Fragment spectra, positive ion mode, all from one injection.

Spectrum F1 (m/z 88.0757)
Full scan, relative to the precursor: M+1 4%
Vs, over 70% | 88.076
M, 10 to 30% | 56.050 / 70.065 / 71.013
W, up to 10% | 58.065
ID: Ion C4H10NO+, likely [M+H]+ of C4H9NO; structure open. Retention 14.8 min. Collision energy 53.
Possible structures for C4H9NO [M+H]+ (probability): 2-(1-Aziridinyl)ethanol, OCCN1CC1 (0.23); Morpholine, C1COCCN1 (0.06); butanal oxime, CCCC=NO (0.05); N-butan-2-ylidenehydroxylamine, CCC(C)=NO (0.04); 2-methylpropanal oxime, CC(C)C=NO (0.04); something else (0.58)
Peak assignments: 56.050: C3H6N+ loss of CH4O; 58.065: C3H8N+ loss of CH2O; 70.065: C4H8N+ loss of H2O; 88.076: C4H10NO+ (precursor)

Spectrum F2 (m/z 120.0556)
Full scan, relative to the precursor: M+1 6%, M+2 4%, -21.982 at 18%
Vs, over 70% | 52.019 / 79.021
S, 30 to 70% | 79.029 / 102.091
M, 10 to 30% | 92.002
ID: Composition C6H6N3+; not identified further. Retention 14.8 min. Collision energy 53.
Peak assignments: 52.019: C3H2N+ loss of C3H4N2; 79.029: C4H3N2+ loss of C2H3N

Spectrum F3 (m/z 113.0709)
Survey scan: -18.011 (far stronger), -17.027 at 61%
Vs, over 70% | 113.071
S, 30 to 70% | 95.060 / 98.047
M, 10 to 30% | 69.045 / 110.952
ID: Composition C5H9N2O+; not identified further. Retention 14.9 min. Collision energy 53.
Peak assignments: 69.045: C3H5N2+ loss of C2H4O; 95.060: C5H7N2+ loss of H2O; 113.071: C5H9N2O+ (precursor)

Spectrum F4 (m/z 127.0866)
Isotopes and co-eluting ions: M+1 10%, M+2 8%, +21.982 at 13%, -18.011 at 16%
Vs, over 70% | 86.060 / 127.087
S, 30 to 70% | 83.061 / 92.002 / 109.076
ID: Composition C6H11N2O+; not identified further. Retention 15.0 min. Collision energy 53.
Peak assignments: 83.061: C4H7N2+ loss of C2H4O; 86.060: C4H8NO+ loss of C2H3N; 109.076: C6H9N2+ loss of H2O; 127.087: C6H11N2O+ (precursor)

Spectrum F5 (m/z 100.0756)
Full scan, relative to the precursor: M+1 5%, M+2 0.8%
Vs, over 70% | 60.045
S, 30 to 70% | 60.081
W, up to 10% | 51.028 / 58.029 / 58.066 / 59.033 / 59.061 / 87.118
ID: Composition C5H10NO+; not identified further. Retention 15.0 min. Collision energy 53.
Peak assignments: 58.029: C2H4NO+ loss of C3H6; 58.066: C3H8N+ loss of C2H2O; 60.045: C2H6NO+ loss of C3H4

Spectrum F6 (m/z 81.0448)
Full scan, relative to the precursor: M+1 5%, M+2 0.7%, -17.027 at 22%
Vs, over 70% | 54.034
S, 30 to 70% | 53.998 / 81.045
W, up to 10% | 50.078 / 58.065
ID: Composition C4H5N2+; not identified further. Retention 15.1 min. Collision energy 53.
Possible structures for C4H4N2 [M+H]+ (probability): Pyrimidine, c1cncnc1 (0.08); Pyrazine, c1cnccn1 (0.06); something else (0.86)
Peak assignments: 54.034: C3H4N+ loss of HCN; 81.045: C4H5N2+ (precursor)

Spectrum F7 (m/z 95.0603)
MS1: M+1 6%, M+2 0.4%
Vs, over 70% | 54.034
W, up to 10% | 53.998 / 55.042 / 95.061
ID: Composition C5H7N2+; not identified further. Retention 15.1 min. Collision energy 53.
Peak assignments: 54.034: C3H4N+ loss of C2H3N; 95.061: C5H7N2+ (precursor)

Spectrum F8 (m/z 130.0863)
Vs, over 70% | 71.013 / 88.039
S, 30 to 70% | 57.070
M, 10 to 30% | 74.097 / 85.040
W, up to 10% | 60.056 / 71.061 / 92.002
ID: Ion C6H12NO2+, likely [M+H]+ of C6H11NO2; structure open. Retention 15.1 min. Collision energy 53.
Possible structures for C6H11NO2 [M+H]+ (probability): CC(C)NC(=O)C=CO (in silico) (0.09); 3-propoxyprop-2-enamide, CCCOC=CC(N)=O (0.03); 3-hydroxy-N-propylprop-2-enamide, CCCNC(=O)C=CO (0.03); something else (0.85)
Peak assignments: 57.070: C4H9+ loss of C2H3NO2; 71.013: C3H3O2+ loss of C3H9N; 74.097: C4H12N+ loss of C2O2; 88.039: C3H6NO2+ loss of C3H6

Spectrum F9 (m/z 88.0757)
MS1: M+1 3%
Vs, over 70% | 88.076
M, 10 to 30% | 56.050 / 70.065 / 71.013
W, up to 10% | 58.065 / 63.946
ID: Ion C4H10NO+, likely [M+H]+ of C4H9NO; structure open. Retention 15.2 min. Collision energy 53.
Possible structures for C4H9NO [M+H]+ (probability): 2-(1-Aziridinyl)ethanol, OCCN1CC1 (0.23); Morpholine, C1COCCN1 (0.06); butanal oxime, CCCC=NO (0.05); N-butan-2-ylidenehydroxylamine, CCC(C)=NO (0.04); 2-methylpropanal oxime, CC(C)C=NO (0.04); something else (0.58)
Peak assignments: 56.050: C3H6N+ loss of CH4O; 58.065: C3H8N+ loss of CH2O; 70.065: C4H8N+ loss of H2O; 88.076: C4H10NO+ (precursor)

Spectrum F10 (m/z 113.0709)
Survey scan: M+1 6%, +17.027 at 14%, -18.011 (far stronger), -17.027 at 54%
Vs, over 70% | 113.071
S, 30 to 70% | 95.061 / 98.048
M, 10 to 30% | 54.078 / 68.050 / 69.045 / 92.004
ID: Composition C5H9N2O+; not identified further. Retention 15.2 min. Collision energy 53.
Peak assignments: 68.050: C4H6N+ loss of CH3NO; 69.045: C3H5N2+ loss of C2H4O; 95.061: C5H7N2+ loss of H2O; 113.071: C5H9N2O+ (precursor)

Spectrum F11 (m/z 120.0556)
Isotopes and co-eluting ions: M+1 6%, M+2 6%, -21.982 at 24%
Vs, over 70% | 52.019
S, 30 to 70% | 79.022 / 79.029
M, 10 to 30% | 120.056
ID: Composition C6H6N3+; not identified further. Retention 15.2 min. Collision energy 53.
Peak assignments: 52.019: C3H2N+ loss of C3H4N2; 79.029: C4H3N2+ loss of C2H3N; 120.056: C6H6N3+ (precursor)

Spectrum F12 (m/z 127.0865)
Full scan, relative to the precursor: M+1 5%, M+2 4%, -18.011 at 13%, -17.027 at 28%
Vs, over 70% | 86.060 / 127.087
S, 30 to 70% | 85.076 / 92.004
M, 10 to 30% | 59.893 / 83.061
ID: Composition C6H11N2O+; not identified further. Retention 15.3 min. Collision energy 53.
Peak assignments: 83.061: C4H7N2+ loss of C2H4O; 85.076: C4H9N2+ loss of C2H2O; 86.060: C4H8NO+ loss of C2H3N; 127.087: C6H11N2O+ (precursor)

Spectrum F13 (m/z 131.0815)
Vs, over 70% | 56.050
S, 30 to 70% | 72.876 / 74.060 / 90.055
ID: Composition C5H11N2O2+; not identified further. Retention 15.3 min. Collision energy 53.
Peak assignments: 56.050: C3H6N+ loss of C2H5NO2; 74.060: C3H8NO+ loss of C2H3NO; 90.055: C3H8NO2+ loss of C2H3N

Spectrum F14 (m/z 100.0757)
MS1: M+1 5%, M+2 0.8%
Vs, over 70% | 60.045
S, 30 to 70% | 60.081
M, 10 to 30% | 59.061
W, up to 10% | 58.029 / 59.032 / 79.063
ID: Composition C5H10NO+; not identified further. Retention 15.4 min. Collision energy 53.
Peak assignments: 58.029: C2H4NO+ loss of C3H6; 60.045: C2H6NO+ loss of C3H4

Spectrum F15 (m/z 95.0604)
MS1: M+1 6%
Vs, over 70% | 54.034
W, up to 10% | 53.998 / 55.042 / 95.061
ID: Composition C5H7N2+; not identified further. Retention 15.5 min. Collision energy 53.
Peak assignments: 54.034: C3H4N+ loss of C2H3N; 95.061: C5H7N2+ (precursor)

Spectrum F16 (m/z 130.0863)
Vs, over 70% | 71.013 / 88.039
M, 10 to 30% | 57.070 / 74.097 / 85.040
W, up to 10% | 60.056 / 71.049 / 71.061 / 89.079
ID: Ion C6H12NO2+, likely [M+H]+ of C6H11NO2; structure open. Retention 15.5 min. Collision energy 53.
Possible structures for C6H11NO2 [M+H]+ (probability): CC(C)NC(=O)C=CO (in silico) (0.09); 3-propoxyprop-2-enamide, CCCOC=CC(N)=O (0.03); 3-hydroxy-N-propylprop-2-enamide, CCCNC(=O)C=CO (0.03); something else (0.85)
Peak assignments: 57.070: C4H9+ loss of C2H3NO2; 71.013: C3H3O2+ loss of C3H9N; 71.049: C4H7O+ loss of C2H5NO; 74.097: C4H12N+ loss of C2O2; 88.039: C3H6NO2+ loss of C3H6

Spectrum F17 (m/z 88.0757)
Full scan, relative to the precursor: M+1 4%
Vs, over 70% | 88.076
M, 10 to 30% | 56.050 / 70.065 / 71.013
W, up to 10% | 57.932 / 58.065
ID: Ion C4H10NO+, likely [M+H]+ of C4H9NO; structure open. Retention 15.5 min. Collision energy 53.
Possible structures for C4H9NO [M+H]+ (probability): 2-(1-Aziridinyl)ethanol, OCCN1CC1 (0.29); Morpholine, C1COCCN1 (0.09); N-butan-2-ylidenehydroxylamine, CCC(C)=NO (0.08); butanal oxime, CCCC=NO (0.08); something else (0.46)
Peak assignments: 56.050: C3H6N+ loss of CH4O; 58.065: C3H8N+ loss of CH2O; 70.065: C4H8N+ loss of H2O; 88.076: C4H10NO+ (precursor)

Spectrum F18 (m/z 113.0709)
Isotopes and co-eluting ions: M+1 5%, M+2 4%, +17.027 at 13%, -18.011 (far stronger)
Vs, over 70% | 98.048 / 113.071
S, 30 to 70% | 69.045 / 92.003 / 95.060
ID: Composition C5H9N2O+; not identified further. Retention 15.6 min. Collision energy 53.
Peak assignments: 69.045: C3H5N2+ loss of C2H4O; 95.060: C5H7N2+ loss of H2O; 113.071: C5H9N2O+ (precursor)

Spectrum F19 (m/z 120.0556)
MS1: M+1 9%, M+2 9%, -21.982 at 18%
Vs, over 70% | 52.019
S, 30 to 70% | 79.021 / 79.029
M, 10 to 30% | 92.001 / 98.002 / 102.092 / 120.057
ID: Composition C6H6N3+; not identified further. Retention 15.6 min. Collision energy 53.
Peak assignments: 52.019: C3H2N+ loss of C3H4N2; 79.029: C4H3N2+ loss of C2H3N; 120.057: C6H6N3+ (precursor)

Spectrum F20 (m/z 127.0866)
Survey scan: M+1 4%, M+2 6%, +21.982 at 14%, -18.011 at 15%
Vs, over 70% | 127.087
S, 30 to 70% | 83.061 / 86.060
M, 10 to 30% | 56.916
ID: Composition C6H11N2O+; not identified further. Retention 15.7 min. Collision energy 53.
Peak assignments: 83.061: C4H7N2+ loss of C2H4O; 86.060: C4H8NO+ loss of C2H3N; 127.087: C6H11N2O+ (precursor)

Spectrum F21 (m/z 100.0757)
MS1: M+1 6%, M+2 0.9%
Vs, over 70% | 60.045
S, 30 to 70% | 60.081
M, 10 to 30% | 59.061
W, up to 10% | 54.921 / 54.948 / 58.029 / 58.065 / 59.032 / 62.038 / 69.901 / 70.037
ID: Composition C5H10NO+; not identified further. Retention 15.8 min. Collision energy 53.
Peak assignments: 58.029: C2H4NO+ loss of C3H6; 58.065: C3H8N+ loss of C2H2O; 60.045: C2H6NO+ loss of C3H4

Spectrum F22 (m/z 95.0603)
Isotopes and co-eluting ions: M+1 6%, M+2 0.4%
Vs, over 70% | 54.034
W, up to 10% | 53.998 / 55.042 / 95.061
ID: Composition C5H7N2+; not identified further. Retention 15.9 min. Collision energy 53.
Peak assignments: 54.034: C3H4N+ loss of C2H3N; 95.061: C5H7N2+ (precursor)

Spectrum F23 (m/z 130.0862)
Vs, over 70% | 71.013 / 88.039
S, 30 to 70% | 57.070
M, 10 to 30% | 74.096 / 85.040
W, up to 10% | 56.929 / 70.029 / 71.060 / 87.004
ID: Ion C6H12NO2+, likely [M+H]+ of C6H11NO2; structure open. Retention 15.9 min. Collision energy 53.
Possible structures for C6H11NO2 [M+H]+ (probability): CC(C)NC(=O)C=CO (in silico) (0.09); 3-propoxyprop-2-enamide, CCCOC=CC(N)=O (0.03); 3-hydroxy-N-propylprop-2-enamide, CCCNC(=O)C=CO (0.03); something else (0.85)
Peak assignments: 57.070: C4H9+ loss of C2H3NO2; 70.029: C3H4NO+ loss of C3H8O; 71.013: C3H3O2+ loss of C3H9N; 74.096: C4H12N+ loss of C2O2; 88.039: C3H6NO2+ loss of C3H6

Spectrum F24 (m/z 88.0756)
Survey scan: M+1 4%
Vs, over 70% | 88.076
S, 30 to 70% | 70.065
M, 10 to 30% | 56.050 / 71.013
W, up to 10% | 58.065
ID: Ion C4H10NO+, likely [M+H]+ of C4H9NO; structure open. Retention 15.9 min. Collision energy 53.
Possible structures for C4H9NO [M+H]+ (probability): 2-(1-Aziridinyl)ethanol, OCCN1CC1 (0.29); Morpholine, C1COCCN1 (0.09); N-butan-2-ylidenehydroxylamine, CCC(C)=NO (0.08); butanal oxime, CCCC=NO (0.08); something else (0.46)
Peak assignments: 56.050: C3H6N+ loss of CH4O; 58.065: C3H8N+ loss of CH2O; 70.065: C4H8N+ loss of H2O; 88.076: C4H10NO+ (precursor)

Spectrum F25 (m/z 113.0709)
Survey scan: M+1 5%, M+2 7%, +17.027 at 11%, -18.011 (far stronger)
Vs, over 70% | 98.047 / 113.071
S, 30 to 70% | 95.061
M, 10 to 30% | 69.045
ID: Composition C5H9N2O+; not identified further. Retention 16.0 min. Collision energy 53.
Peak assignments: 69.045: C3H5N2+ loss of C2H4O; 95.061: C5H7N2+ loss of H2O; 113.071: C5H9N2O+ (precursor)

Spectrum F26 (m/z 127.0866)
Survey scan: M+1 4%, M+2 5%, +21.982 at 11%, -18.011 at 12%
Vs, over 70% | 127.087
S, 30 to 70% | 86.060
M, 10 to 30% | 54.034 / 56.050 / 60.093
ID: Composition C6H11N2O+; not identified further. Retention 16.1 min. Collision energy 53.
Peak assignments: 54.034: C3H4N+ loss of C3H7NO; 56.050: C3H6N+ loss of C3H5NO; 86.060: C4H8NO+ loss of C2H3N; 127.087: C6H11N2O+ (precursor)

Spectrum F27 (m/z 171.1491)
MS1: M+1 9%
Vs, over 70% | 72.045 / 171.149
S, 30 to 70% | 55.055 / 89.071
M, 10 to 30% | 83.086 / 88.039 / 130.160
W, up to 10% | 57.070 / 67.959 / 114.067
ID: Ion C9H19N2O+, likely [M+H]+ of C9H18N2O; structure open. Retention 16.1 min. Collision energy 53.
Possible structures for C9H18N2O [M+H]+ (probability): 3-Cyclohexyl-1,1-dimethylurea, CN(C)C(=O)NC1CCCCC1 (0.44); something else (0.56)
Peak assignments: 55.055: C4H7+; 57.070: C4H9+; 72.045: C3H6NO+ loss of C6H13N; 83.086: C6H11+ loss of C3H8N2O; 89.071: C3H9N2O+ loss of C6H10; 171.149: C9H19N2O+ (precursor)

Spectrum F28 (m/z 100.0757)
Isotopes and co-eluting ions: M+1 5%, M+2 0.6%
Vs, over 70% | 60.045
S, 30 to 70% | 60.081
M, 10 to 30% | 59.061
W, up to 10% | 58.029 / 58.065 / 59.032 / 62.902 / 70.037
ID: Composition C5H10NO+; not identified further. Retention 16.1 min. Collision energy 53.
Peak assignments: 58.029: C2H4NO+ loss of C3H6; 58.065: C3H8N+ loss of C2H2O; 60.045: C2H6NO+ loss of C3H4

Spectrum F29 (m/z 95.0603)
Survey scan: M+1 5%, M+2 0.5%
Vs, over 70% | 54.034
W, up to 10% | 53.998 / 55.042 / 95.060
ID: Composition C5H7N2+; not identified further. Retention 16.2 min. Collision energy 53.
Peak assignments: 54.034: C3H4N+ loss of C2H3N; 95.060: C5H7N2+ (precursor)

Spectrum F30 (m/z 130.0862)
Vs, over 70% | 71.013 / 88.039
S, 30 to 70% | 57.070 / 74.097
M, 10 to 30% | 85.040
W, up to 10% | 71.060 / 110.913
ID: Ion C6H12NO2+, likely [M+H]+ of C6H11NO2; structure open. Retention 16.2 min. Collision energy 53.
Possible structures for C6H11NO2 [M+H]+ (probability): CC(C)NC(=O)C=CO (in silico) (0.09); 3-propoxyprop-2-enamide, CCCOC=CC(N)=O (0.03); 3-hydroxy-N-propylprop-2-enamide, CCCNC(=O)C=CO (0.03); something else (0.85)
Peak assignments: 57.070: C4H9+ loss of C2H3NO2; 71.013: C3H3O2+ loss of C3H9N; 74.097: C4H12N+ loss of C2O2; 88.039: C3H6NO2+ loss of C3H6

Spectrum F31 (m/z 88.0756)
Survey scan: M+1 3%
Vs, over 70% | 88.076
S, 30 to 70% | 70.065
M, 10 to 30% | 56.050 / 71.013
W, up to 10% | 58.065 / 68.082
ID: Ion C4H10NO+, likely [M+H]+ of C4H9NO; structure open. Retention 16.3 min. Collision energy 53.
Possible structures for C4H9NO [M+H]+ (probability): 2-(1-Aziridinyl)ethanol, OCCN1CC1 (0.09); butanal oxime, CCCC=NO (0.03); N-propylformamide, CCCNC=O (0.03); something else (0.85)
Peak assignments: 56.050: C3H6N+ loss of CH4O; 58.065: C3H8N+ loss of CH2O; 70.065: C4H8N+ loss of H2O; 88.076: C4H10NO+ (precursor)

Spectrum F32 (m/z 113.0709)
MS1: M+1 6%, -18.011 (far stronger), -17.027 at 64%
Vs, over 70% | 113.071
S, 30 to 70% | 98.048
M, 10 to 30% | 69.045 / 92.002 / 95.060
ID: Composition C5H9N2O+; not identified further. Retention 16.3 min. Collision energy 53.
Peak assignments: 69.045: C3H5N2+ loss of C2H4O; 95.060: C5H7N2+ loss of H2O; 113.071: C5H9N2O+ (precursor)

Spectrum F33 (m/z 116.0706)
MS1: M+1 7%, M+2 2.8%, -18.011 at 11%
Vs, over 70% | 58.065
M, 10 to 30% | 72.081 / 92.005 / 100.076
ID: Composition C5H10NO2+; not identified further. Retention 16.4 min. Collision energy 53.
Possible structures for C5H10NO2 [M]+ (probability): C[N+](C)(C)C(=O)C=O (in silico) (0.08); C[N+](C)(C)C1OC1=O (in silico) (0.03); something else (0.89)
Peak assignments: 58.065: C3H8N+ loss of C2H2O2; 72.081: C4H10N+ loss of CO2

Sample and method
Mass spectrometer: Thermo Q Exactive Orbitrap
Sample: run type: blank
Title: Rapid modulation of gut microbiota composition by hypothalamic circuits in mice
